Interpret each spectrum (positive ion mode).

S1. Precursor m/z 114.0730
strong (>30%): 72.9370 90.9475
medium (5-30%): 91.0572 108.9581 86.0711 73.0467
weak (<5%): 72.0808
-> Unassigned. Eluted at 304 s.

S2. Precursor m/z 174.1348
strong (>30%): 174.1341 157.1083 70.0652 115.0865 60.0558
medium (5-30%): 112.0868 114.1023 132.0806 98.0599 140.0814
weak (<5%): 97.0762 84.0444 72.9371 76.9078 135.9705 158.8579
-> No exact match. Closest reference: Arginine, N=C(N)NCCCC(N)C(=O)O ([M+H]+ 175.1190), shifted by -0.9840 (+HN -O). That gives C6H15N5O ([M+H]+). Most simply O replaced by NH (such as acid to amide), position undetermined. The formula is firmer than the structure. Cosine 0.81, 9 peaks. Eluted at 303 s.
Peak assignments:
70.0652 = C4H8N+ (C2H8N4O lost)
97.0762 = C5H9N2+ (CH7N3O lost)
112.0868 = C5H10N3+ (CH6N2O lost)
114.1023 = C5H12N3+ (CH4N2O lost)
115.0865 = C5H11N2O+ (CH5N3 lost)
157.1083 = C6H13N4O+ (NH3 lost)
174.1341 = C6H16N5O+ precursor

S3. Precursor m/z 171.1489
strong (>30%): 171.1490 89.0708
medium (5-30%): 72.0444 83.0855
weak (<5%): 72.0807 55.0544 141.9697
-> Ion C9H19N2O+, likely [M+H]+ of C9H18N2O; structure open. Estimated probability 0.90. Eluted at 384 s.
Possible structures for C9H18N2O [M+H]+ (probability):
3-Cyclohexyl-1,1-dimethylurea, CN(C)C(=O)NC1CCCCC1 28%
something else 72%
Peak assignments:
55.0544 = C4H7+ (C5H12N2O lost)
72.0444 = C3H6NO+ (C6H13N lost)
72.0807 = C4H10N+ (C5H9NO lost)
83.0855 = C6H11+ (C3H8N2O lost)
89.0708 = C3H9N2O+ (C6H10 lost)
171.1490 = C9H19N2O+ precursor

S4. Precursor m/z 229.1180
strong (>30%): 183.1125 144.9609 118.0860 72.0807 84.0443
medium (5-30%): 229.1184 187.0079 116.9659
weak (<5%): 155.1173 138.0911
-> Composition C10H17N2O4+; not identified further. Class: Carboxylic acids and derivatives. Estimated probability 1.00. Eluted at 311 s.
Possible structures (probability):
H-glu-val-oh, CC(C)C(NC(=O)C(N)CCC(=O)O)C(=O)O as [M+H-H2O]+ 18%
Pyroglutamylvaline, CC(C)C(NC(=O)C1CCC(=O)N1)C(=O)O as [M+H]+ 15%
something else 67%
Peak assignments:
72.0807 = C4H10N+ (C6H7NO4 lost)
84.0443 = C4H6NO+ (C6H11NO3 lost)
118.0860 = C5H12NO2+ (C5H5NO2 lost)
155.1173 = C8H15N2O+ (C2H2O3 lost)
183.1125 = C9H15N2O2+ (CH2O2 lost)
229.1184 = C10H17N2O4+ precursor

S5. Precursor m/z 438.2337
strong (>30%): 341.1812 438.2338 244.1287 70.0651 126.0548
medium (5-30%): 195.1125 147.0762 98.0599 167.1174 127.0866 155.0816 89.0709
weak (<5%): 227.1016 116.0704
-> Ion C20H32N5O6+, likely [M+H]+ of C20H31N5O6; structure open. Class: Polypeptides. Estimated probability 0.99. Eluted at 422 s.
Possible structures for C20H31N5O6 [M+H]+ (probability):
NC(=O)CCC(NC(=O)C1CCCN1C(=O)C1CCCN1C(=O)C1CCCN1)C(=O)O (in silico) 22%
something else 78%
Peak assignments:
70.0651 = C4H8N+
89.0709 = C3H9N2O+
98.0599 = C5H8NO+
126.0548 = C6H8NO2+
127.0866 = C6H11N2O+
147.0762 = C5H11N2O3+
155.0816 = C7H11N2O2+
167.1174 = C9H15N2O+
195.1125 = C10H15N2O2+
227.1016 = C10H15N2O4+
244.1287 = C10H18N3O4+ (C10H14N2O2 lost)
341.1812 = C15H25N4O5+ (C5H7NO lost)
438.2338 = C20H32N5O6+ precursor

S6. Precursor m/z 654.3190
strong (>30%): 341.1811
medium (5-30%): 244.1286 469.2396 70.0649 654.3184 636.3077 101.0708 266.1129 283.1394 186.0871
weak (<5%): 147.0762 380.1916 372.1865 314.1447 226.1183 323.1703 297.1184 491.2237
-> Ion C27H44N9O10+, likely [M+H]+ of C27H43N9O10; structure open. Class: Polypeptides. Estimated probability 0.95. Eluted at 420 s.
Possible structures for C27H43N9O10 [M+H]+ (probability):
NCC(=O)NC(CCC(N)=O)C(=O)NC(CCC(N)=O)C(=O)N1CCCC1C(=O)N1CCCC1C(=O)NC(CCC(N)=O)C(=O)O (in silico) 13%
something else 87%
Peak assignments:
70.0649 = C4H8N+
101.0708 = C4H9N2O+
147.0762 = C5H11N2O3+
186.0871 = C7H12N3O3+
226.1183 = C10H16N3O3+
244.1286 = C10H18N3O4+
266.1129 = C12H16N3O4+
469.2396 = C20H33N6O7+ (C7H11N3O3 lost)
636.3077 = C27H42N9O9+ (H2O lost)
654.3184 = C27H44N9O10+ precursor

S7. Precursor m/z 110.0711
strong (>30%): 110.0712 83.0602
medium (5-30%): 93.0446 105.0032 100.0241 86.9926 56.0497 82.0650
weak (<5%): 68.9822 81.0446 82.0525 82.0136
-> Ion C5H8N3+, likely [M+H]+ of C5H7N3; structure open. Estimated probability 0.97. Eluted at 278 s.
Possible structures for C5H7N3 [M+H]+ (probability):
2-(1H-imidazol-5-yl)ethenamine, NC=Cc1cnc[nH]1 16%
something else 84%
Peak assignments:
56.0497 = C3H6N+ (C2H2N2 lost)
81.0446 = C4H5N2+ (CH3N lost)
83.0602 = C4H7N2+ (HCN lost)
93.0446 = C5H5N2+ (NH3 lost)
110.0712 = C5H8N3+ precursor

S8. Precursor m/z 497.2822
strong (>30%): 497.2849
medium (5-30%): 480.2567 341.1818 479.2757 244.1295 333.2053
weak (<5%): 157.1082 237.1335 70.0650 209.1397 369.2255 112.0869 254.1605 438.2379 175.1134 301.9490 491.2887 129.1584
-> Ion C21H37N8O6+, likely [M+H]+ of C21H36N8O6; structure open. Class: Polypeptides. Estimated probability 0.97. Eluted at 302 s.
Possible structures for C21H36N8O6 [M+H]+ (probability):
N=C(N)NCCCC(N)C(=O)N1CCCC1C(=O)N1CCCC1C(=O)NC(CCC(N)=O)C(=O)O (in silico) 11%
something else 89%
Peak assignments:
70.0650 = C4H8N+
112.0869 = C5H10N3+
157.1082 = C6H13N4O+
209.1397 = C10H17N4O+
341.1818 = C15H25N4O5+ (C6H12N4O lost)
480.2567 = C21H34N7O6+ (NH3 lost)
497.2849 = C21H37N8O6+ precursor

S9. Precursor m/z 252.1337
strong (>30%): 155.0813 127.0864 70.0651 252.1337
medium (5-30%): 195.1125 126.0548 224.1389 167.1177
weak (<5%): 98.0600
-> Tentative composition C12H18N3O3+. Estimated probability 0.79. Eluted at 419 s.
Peak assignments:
70.0651 = C4H8N+ (C8H10N2O3 lost)
126.0548 = C6H8NO2+ (C6H10N2O lost)
127.0864 = C6H11N2O+ (C6H7NO2 lost)
155.0813 = C7H11N2O2+ (C5H7NO lost)
167.1177 = C9H15N2O+ (C3H3NO2 lost)
195.1125 = C10H15N2O2+ (C2H3NO lost)
224.1389 = C11H18N3O2+ (CO lost)
252.1337 = C12H18N3O3+ precursor

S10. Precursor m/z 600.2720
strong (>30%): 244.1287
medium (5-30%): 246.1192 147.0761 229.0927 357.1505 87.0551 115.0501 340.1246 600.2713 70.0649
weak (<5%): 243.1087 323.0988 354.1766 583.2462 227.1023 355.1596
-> Ion C23H38N9O10+, likely [M+H]+ of C23H37N9O10; structure open. Class: Polypeptides. Estimated probability 0.92. Eluted at 279 s.
Peak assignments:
70.0649 = C4H8N+
87.0551 = C3H7N2O+
115.0501 = C4H7N2O2+
147.0761 = C5H11N2O3+
229.0927 = C8H13N4O4+
243.1087 = C9H15N4O4+
244.1287 = C10H18N3O4+
246.1192 = C8H16N5O4+
600.2713 = C23H38N9O10+ precursor

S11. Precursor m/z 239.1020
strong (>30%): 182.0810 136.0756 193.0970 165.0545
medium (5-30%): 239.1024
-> [M+H]+ of Gly-Tyr (C11H14N2O4); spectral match. NCC(O)=NC(Cc1ccc(O)cc1)C(=O)O. Compound class: Organic acids and derivatives / Carboxylic acids and derivatives. Eluted at 428 s.
Peak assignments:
136.0756 = C8H10NO+ tyrosine immonium
165.0545 = C9H9O3+ (C2H6N2O lost)
182.0810 = C9H12NO3+ (C2H3NO lost)
193.0970 = C10H13N2O2+ (CH2O2 lost)
239.1024 = C11H15N2O4+ precursor

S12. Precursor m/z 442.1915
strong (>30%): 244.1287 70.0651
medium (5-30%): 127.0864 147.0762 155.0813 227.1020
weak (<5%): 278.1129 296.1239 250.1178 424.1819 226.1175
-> Ion C18H28N5O8+, likely [M+H]+ of C18H27N5O8; structure open. Estimated probability 0.95. Eluted at 428 s.
Peak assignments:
70.0651 = C4H8N+
127.0864 = C6H11N2O+
147.0762 = C5H11N2O3+
155.0813 = C7H11N2O2+
227.1020 = C10H15N2O4+
244.1287 = C10H18N3O4+ (C8H10N2O4 lost)
278.1129 = C13H16N3O4+ (C5H12N2O4 lost)

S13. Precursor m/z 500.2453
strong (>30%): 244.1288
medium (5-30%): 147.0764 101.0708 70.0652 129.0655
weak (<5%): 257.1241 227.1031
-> Composition C20H34N7O8+; not identified further. Class: Polypeptides. Estimated probability 1.00. Eluted at 339 s.
Peak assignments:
70.0652 = C4H8N+
101.0708 = C4H9N2O+
129.0655 = C5H9N2O2+
147.0764 = C5H11N2O3+
244.1288 = C10H18N3O4+
257.1241 = C10H17N4O4+

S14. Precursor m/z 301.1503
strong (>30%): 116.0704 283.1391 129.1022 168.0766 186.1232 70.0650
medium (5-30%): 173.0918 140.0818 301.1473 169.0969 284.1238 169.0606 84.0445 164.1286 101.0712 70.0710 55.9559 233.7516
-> Ion C12H21N4O5+, likely [M+H]+ of C12H20N4O5; structure open. Class: Polypeptides. Estimated probability 0.99. Eluted at 359 s.
Possible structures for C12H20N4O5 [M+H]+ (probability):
Gln-Gly-Pro, NC(=O)CCC(N)C(=O)NCC(=O)N1CCCC1C(=O)O 55%
something else 45%
Peak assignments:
70.0650 = C4H8N+
84.0445 = C4H6NO+
101.0712 = C4H9N2O+
116.0704 = C5H10NO2+ (C7H11N3O3 lost)
129.1022 = C6H13N2O+ (C6H8N2O4 lost)
140.0818 = C6H10N3O+ (C6H11NO4 lost)
164.1286 = C7H18NO3+ (C5H3N3O2 lost)
168.0766 = C7H10N3O2+ (C5H11NO3 lost)
169.0606 = C7H9N2O3+ (C5H12N2O2 lost)
169.0969 = C8H13N2O2+ (C4H8N2O3 lost)
173.0918 = C7H13N2O3+ (C5H8N2O2 lost)
186.1232 = C8H16N3O2+ (C4H5NO3 lost)
283.1391 = C12H19N4O4+ (H2O lost)
284.1238 = C12H18N3O5+ (NH3 lost)
301.1473 = C12H21N4O5+ precursor

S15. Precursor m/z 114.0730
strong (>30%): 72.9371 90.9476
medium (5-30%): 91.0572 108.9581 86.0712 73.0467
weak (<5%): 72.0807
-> No annotation. Eluted at 360 s.

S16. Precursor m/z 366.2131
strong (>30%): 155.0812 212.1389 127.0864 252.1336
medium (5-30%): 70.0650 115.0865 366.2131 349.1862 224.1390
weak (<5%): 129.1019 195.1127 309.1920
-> Ion C17H28N5O4+, likely [M+H]+ of C17H27N5O4; structure open. Class: Polypeptides. Estimated probability 1.00. Eluted at 420 s.
Possible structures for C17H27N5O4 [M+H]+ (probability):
NCC(=O)N1CCCC1C(=O)N1CCCC1C(=O)N1CCCC1C(N)=O (in silico) 20%
something else 80%
Peak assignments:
70.0650 = C4H8N+
115.0865 = C5H11N2O+
127.0864 = C6H11N2O+
129.1019 = C6H13N2O+
155.0812 = C7H11N2O2+
212.1389 = C10H18N3O2+ (C7H10N2O2 lost)
224.1390 = C11H18N3O2+ (C6H10N2O2 lost)
252.1336 = C12H18N3O3+ (C5H10N2O lost)
349.1862 = C17H25N4O4+ (NH3 lost)
366.2131 = C17H28N5O4+ precursor

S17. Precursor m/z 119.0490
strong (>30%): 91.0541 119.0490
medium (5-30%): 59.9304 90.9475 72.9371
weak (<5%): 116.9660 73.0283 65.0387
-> Composition C8H7O+; not identified further. May be an in-source fragment. Estimated probability 1.00. Eluted at 283 s.
Peak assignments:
91.0541 = C7H7+ (CO lost)
119.0490 = C8H7O+ precursor

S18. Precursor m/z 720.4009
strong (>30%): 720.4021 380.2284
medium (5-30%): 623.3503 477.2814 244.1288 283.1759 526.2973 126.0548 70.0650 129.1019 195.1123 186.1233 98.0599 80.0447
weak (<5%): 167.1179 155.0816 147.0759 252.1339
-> Ion C33H54N9O9+, likely [M+H]+ of C33H53N9O9; structure open. Class: Polypeptides. Estimated probability 0.95. Eluted at 422 s.
Possible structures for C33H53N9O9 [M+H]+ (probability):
NCCCCC(NC(=O)CNC(=O)C1CCCN1C(=O)C1CCCN1C(=O)C1CCCN1)C(=O)N1CCCC1C(=O)NC(CCC(N)=O)C(=O)O (in silico) 19%
something else 81%
Peak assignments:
70.0650 = C4H8N+
98.0599 = C5H8NO+
126.0548 = C6H8NO2+
129.1019 = C6H13N2O+
147.0759 = C5H11N2O3+
155.0816 = C7H11N2O2+
167.1179 = C9H15N2O+
186.1233 = C8H16N3O2+
195.1123 = C10H15N2O2+
244.1288 = C10H18N3O4+
252.1339 = C12H18N3O3+
283.1759 = C13H23N4O3+
526.2973 = C23H40N7O7+ (C10H14N2O2 lost)
623.3503 = C28H47N8O8+ (C5H7NO lost)
720.4021 = C33H54N9O9+ precursor

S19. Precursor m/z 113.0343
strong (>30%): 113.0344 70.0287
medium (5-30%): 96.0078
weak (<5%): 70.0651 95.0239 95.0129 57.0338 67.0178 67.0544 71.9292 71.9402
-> Uracil, C4H4N2O2, [M+H]+, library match (level 2). SMILES O=c1cc[nH]c(=O)[nH]1. Belongs to Organoheterocyclic compounds / Diazines. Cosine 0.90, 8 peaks. Eluted at 276 s.
Peak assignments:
70.0287 = C3H4NO+ (HNCO lost)
95.0239 = C4H3N2O+ (H2O lost)
96.0078 = C4H2NO2+ (NH3 lost)
113.0344 = C4H5N2O2+ precursor

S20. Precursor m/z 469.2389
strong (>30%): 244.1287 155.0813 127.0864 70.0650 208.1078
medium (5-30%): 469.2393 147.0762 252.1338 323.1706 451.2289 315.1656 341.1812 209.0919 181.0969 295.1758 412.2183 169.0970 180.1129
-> Ion C20H33N6O7+, likely [M+H]+ of C20H32N6O7; structure open. Class: Polypeptides. Estimated probability 0.98. Eluted at 417 s.
Possible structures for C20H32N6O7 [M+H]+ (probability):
CC(NC(=O)C1CCCN1C(=O)C1CCCN1C(=O)CN)C(=O)NC(CCC(N)=O)C(=O)O (in silico) 21%
something else 79%
Peak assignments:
70.0650 = C4H8N+
127.0864 = C6H11N2O+
147.0762 = C5H11N2O3+
155.0813 = C7H11N2O2+
169.0970 = C8H13N2O2+
180.1129 = C9H14N3O+
181.0969 = C9H13N2O2+
208.1078 = C10H14N3O2+
209.0919 = C10H13N2O3+
244.1287 = C10H18N3O4+
252.1338 = C12H18N3O3+
315.1656 = C13H23N4O5+ (C7H10N2O2 lost)
323.1706 = C15H23N4O4+ (C5H10N2O3 lost)
341.1812 = C15H25N4O5+ (C5H8N2O2 lost)
412.2183 = C18H30N5O6+ (C2H3NO lost)
451.2289 = C20H31N6O6+ (H2O lost)
469.2393 = C20H33N6O7+ precursor

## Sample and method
Source: Homo sapiens
Material: saliva
Method: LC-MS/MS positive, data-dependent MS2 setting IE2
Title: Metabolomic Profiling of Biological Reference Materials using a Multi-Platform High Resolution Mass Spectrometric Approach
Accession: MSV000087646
